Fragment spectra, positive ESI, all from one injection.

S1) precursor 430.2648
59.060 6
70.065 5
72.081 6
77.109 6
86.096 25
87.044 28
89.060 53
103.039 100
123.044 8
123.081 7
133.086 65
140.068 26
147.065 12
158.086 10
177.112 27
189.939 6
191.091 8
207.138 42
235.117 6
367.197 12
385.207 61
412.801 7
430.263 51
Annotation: Ion formula C18H40NO10+; adduct and structure open. (p = 0.97). Retention 157 s.
Annotated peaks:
87.044 C4H7O2+
89.060 C4H9O2+
103.039 C4H7O3+
123.044 C7H7O2+
123.081 C8H11O+
133.086 C6H13O3+
147.065 C6H11O4+
177.112 C8H17O4+
191.091 C8H15O5+
207.138 C13H19O2+
235.117 C10H19O6+
367.197 C16H31O9+
385.207 C16H33O10+
430.263 C18H40NO10+ precursor

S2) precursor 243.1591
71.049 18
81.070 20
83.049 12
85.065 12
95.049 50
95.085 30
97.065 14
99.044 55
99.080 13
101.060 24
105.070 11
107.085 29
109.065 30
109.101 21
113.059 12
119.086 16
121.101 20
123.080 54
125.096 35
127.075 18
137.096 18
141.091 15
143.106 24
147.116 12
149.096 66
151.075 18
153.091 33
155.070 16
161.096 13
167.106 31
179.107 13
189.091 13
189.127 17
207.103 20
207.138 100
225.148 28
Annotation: Likely formula C13H22O4 ([M+H]+, ion C13H23O4+). (p = 0.93). Retention 156 s.
Annotated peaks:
71.049 C4H7O+
81.070 C6H9+
83.049 C5H7O+
85.065 C5H9O+
95.049 C6H7O+
95.085 C7H11+
97.065 C6H9O+
99.044 C5H7O2+
99.080 C6H11O+
101.060 C5H9O2+
105.070 C8H9+
107.085 C8H11+
109.065 C7H9O+
109.101 C8H13+
113.059 C6H9O2+
119.086 C9H11+
121.101 C9H13+
123.080 C8H11O+
125.096 C8H13O+
127.075 C7H11O2+
137.096 C9H13O+
141.091 C8H13O2+
143.106 C8H15O2+
147.116 C11H15+
149.096 C10H13O+
153.091 C9H13O2+
155.070 C8H11O3+
161.096 C11H13O+
167.106 C10H15O2+
179.107 C11H15O2+
189.127 C13H17O+
207.138 C13H19O2+
225.148 C13H21O3+

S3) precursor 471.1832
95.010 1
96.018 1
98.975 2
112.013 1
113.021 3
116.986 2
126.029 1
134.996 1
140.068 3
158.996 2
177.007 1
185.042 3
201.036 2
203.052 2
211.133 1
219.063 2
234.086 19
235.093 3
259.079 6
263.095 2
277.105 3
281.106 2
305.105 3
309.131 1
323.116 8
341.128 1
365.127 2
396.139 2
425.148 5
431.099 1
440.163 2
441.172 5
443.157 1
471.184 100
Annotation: Likely formula C20H32O11 ([M+Na]+, ion C20H32NaO11+). (p = 1.00). Retention 156 s.
Possible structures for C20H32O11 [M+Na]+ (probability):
COc1cc(CCCO)cc(OC)c1OC(CO)COC1OC(CO)C(O)C(O)C1O (in silico), p=0.12
COc1cc(OC(CO)COC2OC(CO)C(O)C(O)C2O)c(OC)cc1CCCO, p=0.10
other, p=0.78
Annotated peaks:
95.010 C3H4NaO2+
113.021 C3H6NaO3+
185.042 C6H10NaO5+
201.036 C6H10NaO6+
203.052 C6H12NaO6+
219.063 C10H12NaO4+
234.086 C11H15NaO4+•
259.079 C9H16NaO7+
277.105 C13H18NaO5+
440.163 C19H29NaO10+•
441.172 C19H30NaO10+
471.184 C20H32NaO11+ precursor

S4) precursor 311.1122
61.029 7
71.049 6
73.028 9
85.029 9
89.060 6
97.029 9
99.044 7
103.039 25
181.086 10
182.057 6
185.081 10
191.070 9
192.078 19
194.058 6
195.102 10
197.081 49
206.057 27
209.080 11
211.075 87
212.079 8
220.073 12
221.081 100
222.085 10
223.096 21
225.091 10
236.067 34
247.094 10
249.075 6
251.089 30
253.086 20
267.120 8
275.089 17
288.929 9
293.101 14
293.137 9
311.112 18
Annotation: Tentative composition C15H19O7+. (p = 0.78). Retention 138 s.
Annotated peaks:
61.029 C2H5O2+
71.049 C4H7O+
73.028 C3H5O2+
85.029 C4H5O2+
89.060 C4H9O2+
97.029 C5H5O2+
99.044 C5H7O2+
103.039 C4H7O3+
181.086 C10H13O3+
185.081 C9H13O4+
191.070 C11H11O3+
192.078 C11H12O3+•
195.102 C11H15O3+
197.081 C10H13O4+
206.057 C11H10O4+•
209.080 C11H13O4+
211.075 C14H11O2+
220.073 C12H12O4+•
221.081 C12H13O4+
223.096 C12H15O4+
236.067 C12H12O5+•
249.075 C13H13O5+
293.101 C15H17O6+
311.112 C15H19O7+ precursor

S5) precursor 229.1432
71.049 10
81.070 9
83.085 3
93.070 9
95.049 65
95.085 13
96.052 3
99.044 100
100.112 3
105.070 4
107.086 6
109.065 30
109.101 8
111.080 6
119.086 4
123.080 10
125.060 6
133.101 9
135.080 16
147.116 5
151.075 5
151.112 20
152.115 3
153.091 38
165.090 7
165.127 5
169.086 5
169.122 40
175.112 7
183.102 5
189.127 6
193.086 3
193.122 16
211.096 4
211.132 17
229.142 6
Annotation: Ion formula C12H21O4+; adduct and structure open. (p = 1.00). Retention 147 s.
Annotated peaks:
71.049 C4H7O+
81.070 C6H9+
93.070 C7H9+
95.049 C6H7O+
95.085 C7H11+
99.044 C5H7O2+
107.086 C8H11+
109.065 C7H9O+
109.101 C8H13+
111.080 C7H11O+
123.080 C8H11O+
125.060 C7H9O2+
133.101 C10H13+
135.080 C9H11O+
147.116 C11H15+
151.075 C9H11O2+
151.112 C10H15O+
153.091 C9H13O2+
165.090 C10H13O2+
165.127 C11H17O+
169.086 C9H13O3+
169.122 C10H17O2+
175.112 C12H15O+
183.102 C10H15O3+
193.122 C12H17O2+
211.132 C12H19O3+
229.142 C12H21O4+ precursor

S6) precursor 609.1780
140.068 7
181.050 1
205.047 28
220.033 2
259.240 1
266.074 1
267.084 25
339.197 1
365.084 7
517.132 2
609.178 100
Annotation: Likely formula C26H34O15 ([M+Na]+, ion C26H34NaO15+). Class: Tannins. (p = 0.95). Retention 157 s.
Possible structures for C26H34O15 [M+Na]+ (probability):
COc1cc(C(=O)OCC2OC(OC(CO)C(O)c3cc(OC)c(O)c(OC)c3)C(O)C(O)C2O)cc(OC)c1O, p=0.22
COc1cc(C(=O)OCC2OC(Oc3c(OC)cc(C(O)C(O)CO)cc3OC)C(O)C(O)C2O)cc(OC)c1O (in silico), p=0.15
other, p=0.63
Annotated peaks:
205.047 C9H10NaO4+
267.084 C11H16NaO6+
365.084 C15H18NaO9+
609.178 C26H34NaO15+ precursor

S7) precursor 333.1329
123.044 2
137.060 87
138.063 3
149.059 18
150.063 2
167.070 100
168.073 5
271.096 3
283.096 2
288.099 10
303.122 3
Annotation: Level 3: related to the [M+H]+ ion of Epiafzelechin Trimethyl Ether, COc1ccc(C2Oc3cc(OC)cc(OC)c3CC2O)cc1, with +O (+15.9949 Da). 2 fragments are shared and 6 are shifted. Likely C18H20O6, observed as [M+H]+. Treat the relationship as a lead only. Retention 128 s.
Annotated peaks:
123.044 C7H7O2+
137.060 C8H9O2+
167.070 C9H11O3+

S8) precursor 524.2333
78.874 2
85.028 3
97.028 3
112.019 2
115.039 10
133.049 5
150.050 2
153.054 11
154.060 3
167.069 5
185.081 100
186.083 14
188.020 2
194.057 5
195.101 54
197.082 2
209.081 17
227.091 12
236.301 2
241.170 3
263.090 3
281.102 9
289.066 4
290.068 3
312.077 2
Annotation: Likely formula C22H34O13 ([M+NH4]+, ion C22H38NO13+). Class: Organooxygen compounds. (p = 0.98). Retention 136 s.
Annotated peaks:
115.039 C5H7O3+
133.049 C5H9O4+
153.054 C8H9O3+
167.069 C9H11O3+
185.081 C9H13O4+
195.101 C11H15O3+
209.081 C11H13O4+
227.091 C11H15O5+
281.102 C14H17O6+

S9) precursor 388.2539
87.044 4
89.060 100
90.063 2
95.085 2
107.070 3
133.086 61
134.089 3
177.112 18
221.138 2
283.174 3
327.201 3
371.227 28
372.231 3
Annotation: Best structure, with high confidence: Octaethylene glycol, OCCOCCOCCOCCOCCOCCOCCOCCO (C16H34O9, [M+NH4]+). Class: Organooxygen compounds. (p = 0.90). Retention 153 s.
Possible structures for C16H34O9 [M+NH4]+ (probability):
Octaethylene glycol, OCCOCCOCCOCCOCCOCCOCCOCCO, p=0.90
other, p=0.10
Annotated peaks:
89.060 C4H9O2+ (piece *CCOCCO)
133.086 C6H13O3+ (piece *CCOCCOCCO)
177.112 C8H17O4+ (piece *CCOCCOCCOCCO)
371.227 C16H35O9+

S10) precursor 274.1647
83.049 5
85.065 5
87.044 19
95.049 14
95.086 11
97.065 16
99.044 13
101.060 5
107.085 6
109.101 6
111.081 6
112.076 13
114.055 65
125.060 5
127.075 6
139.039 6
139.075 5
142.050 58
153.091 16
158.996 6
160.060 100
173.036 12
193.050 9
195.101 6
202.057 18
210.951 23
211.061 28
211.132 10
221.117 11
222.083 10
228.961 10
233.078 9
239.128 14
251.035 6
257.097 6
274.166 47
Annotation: Ion formula C13H24NO5+; adduct and structure open. (p = 0.94). Retention 158 s.
Annotated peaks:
83.049 C5H7O+
85.065 C5H9O+
87.044 C4H7O2+
95.049 C6H7O+
95.086 C7H11+
97.065 C6H9O+
99.044 C5H7O2+
101.060 C5H9O2+
107.085 C8H11+
109.101 C8H13+
111.081 C7H11O+
125.060 C7H9O2+
127.075 C7H11O2+
139.039 C7H7O3+
139.075 C8H11O2+
153.091 C9H13O2+
160.060 C6H10NO4+
195.101 C11H15O3+
211.132 C12H19O3+
221.117 C13H17O3+
239.128 C13H19O4+
274.166 C13H24NO5+ precursor

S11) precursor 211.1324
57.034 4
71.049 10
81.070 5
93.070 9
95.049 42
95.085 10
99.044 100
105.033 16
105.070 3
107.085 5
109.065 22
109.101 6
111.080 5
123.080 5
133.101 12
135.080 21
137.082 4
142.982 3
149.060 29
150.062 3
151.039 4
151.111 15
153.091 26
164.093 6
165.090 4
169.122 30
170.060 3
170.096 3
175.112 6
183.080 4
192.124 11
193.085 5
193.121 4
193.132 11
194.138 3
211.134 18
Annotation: Ion formula C12H19O3+; adduct and structure open. (p = 1.00). Retention 142 s.
Annotated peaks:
71.049 C4H7O+
81.070 C6H9+
93.070 C7H9+
95.049 C6H7O+
95.085 C7H11+
99.044 C5H7O2+
105.033 C7H5O+
107.085 C8H11+
109.065 C7H9O+
109.101 C8H13+
111.080 C7H11O+
123.080 C8H11O+
133.101 C10H13+
135.080 C9H11O+
149.060 C9H9O2+
151.111 C10H15O+
153.091 C9H13O2+
165.090 C10H13O2+
169.122 C10H17O2+
175.112 C12H15O+
193.121 C12H17O2+
211.134 C12H19O3+ precursor

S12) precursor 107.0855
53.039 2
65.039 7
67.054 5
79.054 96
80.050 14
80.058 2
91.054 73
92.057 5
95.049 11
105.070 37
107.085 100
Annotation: Ion formula C8H11+; adduct and structure open. May be an in-source fragment. (p = 1.00). Retention 152 s.
Annotated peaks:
65.039 C5H5+
67.054 C5H7+
79.054 C6H7+
91.054 C7H7+
107.085 C8H11+ precursor

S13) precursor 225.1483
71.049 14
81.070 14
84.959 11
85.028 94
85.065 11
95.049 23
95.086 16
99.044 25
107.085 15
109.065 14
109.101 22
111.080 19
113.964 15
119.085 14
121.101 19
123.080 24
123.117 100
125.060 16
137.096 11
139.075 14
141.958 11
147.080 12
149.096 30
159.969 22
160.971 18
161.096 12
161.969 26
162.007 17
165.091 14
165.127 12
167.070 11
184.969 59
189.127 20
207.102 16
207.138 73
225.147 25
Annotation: Ion formula C13H21O3+; adduct and structure open. (p = 1.00). Retention 143 s.
Annotated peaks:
71.049 C4H7O+
81.070 C6H9+
85.028 C4H5O2+
85.065 C5H9O+
95.049 C6H7O+
95.086 C7H11+
99.044 C5H7O2+
107.085 C8H11+
109.065 C7H9O+
109.101 C8H13+
111.080 C7H11O+
119.085 C9H11+
121.101 C9H13+
123.080 C8H11O+
123.117 C9H15+
125.060 C7H9O2+
137.096 C9H13O+
139.075 C8H11O2+
147.080 C10H11O+
149.096 C10H13O+
161.096 C11H13O+
165.091 C10H13O2+
165.127 C11H17O+
167.070 C9H11O3+
189.127 C13H17O+
207.138 C13H19O2+
225.147 C13H21O3+ precursor

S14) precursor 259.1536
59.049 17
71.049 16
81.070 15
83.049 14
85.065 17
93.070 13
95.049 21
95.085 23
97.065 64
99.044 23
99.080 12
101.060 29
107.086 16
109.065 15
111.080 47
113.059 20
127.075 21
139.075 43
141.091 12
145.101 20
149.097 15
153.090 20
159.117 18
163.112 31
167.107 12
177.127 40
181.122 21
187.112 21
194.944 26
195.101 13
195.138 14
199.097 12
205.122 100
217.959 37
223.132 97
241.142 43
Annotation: Ion formula C13H23O5+; adduct and structure open. (p = 0.99). Retention 158 s.
Annotated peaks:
59.049 C3H7O+
71.049 C4H7O+
81.070 C6H9+
83.049 C5H7O+
85.065 C5H9O+
93.070 C7H9+
95.049 C6H7O+
95.085 C7H11+
97.065 C6H9O+
99.044 C5H7O2+
99.080 C6H11O+
101.060 C5H9O2+
107.086 C8H11+
109.065 C7H9O+
111.080 C7H11O+
113.059 C6H9O2+
127.075 C7H11O2+
139.075 C8H11O2+
141.091 C8H13O2+
145.101 C11H13+
149.097 C10H13O+
153.090 C9H13O2+
159.117 C12H15+
163.112 C11H15O+
167.107 C10H15O2+
177.127 C12H17O+
181.122 C11H17O2+
187.112 C13H15O+
195.101 C11H15O3+
195.138 C12H19O2+
199.097 C10H15O4+
205.122 C13H17O2+
223.132 C13H19O3+
241.142 C13H21O4+

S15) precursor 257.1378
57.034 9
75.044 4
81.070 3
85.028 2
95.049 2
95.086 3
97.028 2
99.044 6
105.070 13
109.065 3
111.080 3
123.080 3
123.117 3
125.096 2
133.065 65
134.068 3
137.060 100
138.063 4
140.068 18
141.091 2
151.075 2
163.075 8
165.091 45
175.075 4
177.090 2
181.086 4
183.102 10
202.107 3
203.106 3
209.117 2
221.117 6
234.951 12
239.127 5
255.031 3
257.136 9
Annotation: Tentative composition C13H21O5+. (p = 0.57). Retention 146 s.
Possible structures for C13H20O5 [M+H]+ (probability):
2-[4-(3-Hydroxypropyl)-2-methoxyphenoxy]-1,3-propanediol, COc1cc(CCCO)ccc1OC(CO)CO, p=0.42
other, p=0.58
Annotated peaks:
57.034 C3H5O+
75.044 C3H7O2+
99.044 C5H7O2+
105.070 C8H9+
133.065 C9H9O+
137.060 C8H9O2+
163.075 C10H11O2+
165.091 C10H13O2+
181.086 C10H13O3+
183.102 C10H15O3+
221.117 C13H17O3+
239.127 C13H19O4+
257.136 C13H21O5+ precursor

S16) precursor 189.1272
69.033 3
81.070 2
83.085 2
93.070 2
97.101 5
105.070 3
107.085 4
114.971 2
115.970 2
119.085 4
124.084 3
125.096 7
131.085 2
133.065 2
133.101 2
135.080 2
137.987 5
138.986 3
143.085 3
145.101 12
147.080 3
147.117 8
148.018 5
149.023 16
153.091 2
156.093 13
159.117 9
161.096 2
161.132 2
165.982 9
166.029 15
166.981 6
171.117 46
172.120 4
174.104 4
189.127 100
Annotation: Ion formula C13H17O+; adduct and structure open. (p = 0.99). Retention 145 s.
Annotated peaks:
69.033 C4H5O+
83.085 C6H11+
93.070 C7H9+
97.101 C7H13+
105.070 C8H9+
107.085 C8H11+
119.085 C9H11+
125.096 C8H13O+
133.101 C10H13+
135.080 C9H11O+
143.085 C11H11+
145.101 C11H13+
147.080 C10H11O+
147.117 C11H15+
156.093 C12H12+•
159.117 C12H15+
161.096 C11H13O+
161.132 C12H17+
171.117 C13H15+
189.127 C13H17O+ precursor

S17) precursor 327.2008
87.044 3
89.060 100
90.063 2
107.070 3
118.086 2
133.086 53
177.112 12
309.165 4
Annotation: Best structure, with high confidence: heptaethylene glycol, OCCOCCOCCOCCOCCOCCOCCO (C14H30O8, [M+H]+). Class: Organooxygen compounds. (p = 0.97). Retention 138 s.
Possible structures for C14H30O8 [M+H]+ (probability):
heptaethylene glycol, OCCOCCOCCOCCOCCOCCOCCO, p=0.97
other, p=0.03
Annotated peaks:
89.060 C4H9O2+ (piece *CCOCCO)
133.086 C6H13O3+ (piece *CCOCCOCCO)
177.112 C8H17O4+ (piece *CCOCCOCCOCCO)

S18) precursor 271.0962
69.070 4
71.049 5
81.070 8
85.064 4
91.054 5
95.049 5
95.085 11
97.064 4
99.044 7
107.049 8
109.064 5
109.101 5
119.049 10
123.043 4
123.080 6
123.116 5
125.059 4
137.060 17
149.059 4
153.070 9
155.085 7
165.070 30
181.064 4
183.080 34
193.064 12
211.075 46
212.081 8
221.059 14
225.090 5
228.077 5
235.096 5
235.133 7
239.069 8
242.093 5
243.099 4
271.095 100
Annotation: Ion formula C16H15O4+; adduct and structure open. (p = 1.00). Retention 160 s.
Annotated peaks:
69.070 C5H9+
71.049 C4H7O+
81.070 C6H9+
85.064 C5H9O+
91.054 C7H7+
95.049 C6H7O+
97.064 C6H9O+
99.044 C5H7O2+
107.049 C7H7O+
109.064 C7H9O+
119.049 C8H7O+
123.043 C7H7O2+
123.080 C8H11O+
125.059 C7H9O2+
137.060 C8H9O2+
149.059 C9H9O2+
153.070 C12H9+
155.085 C12H11+
165.070 C13H9+
181.064 C13H9O+
183.080 C13H11O+
193.064 C14H9O+
211.075 C14H11O2+
221.059 C15H9O2+
225.090 C15H13O2+
239.069 C15H11O3+
242.093 C15H14O3+•
271.095 C16H15O4+ precursor

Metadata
Source given for the study: built environment
Acquired on: Q Exactive
Sample: setting: office building; material: metal surface swab; surface location: garbage_can; extract: 50% ethanol; method: C18 positive ESI Q Exactive Plus
Dataset: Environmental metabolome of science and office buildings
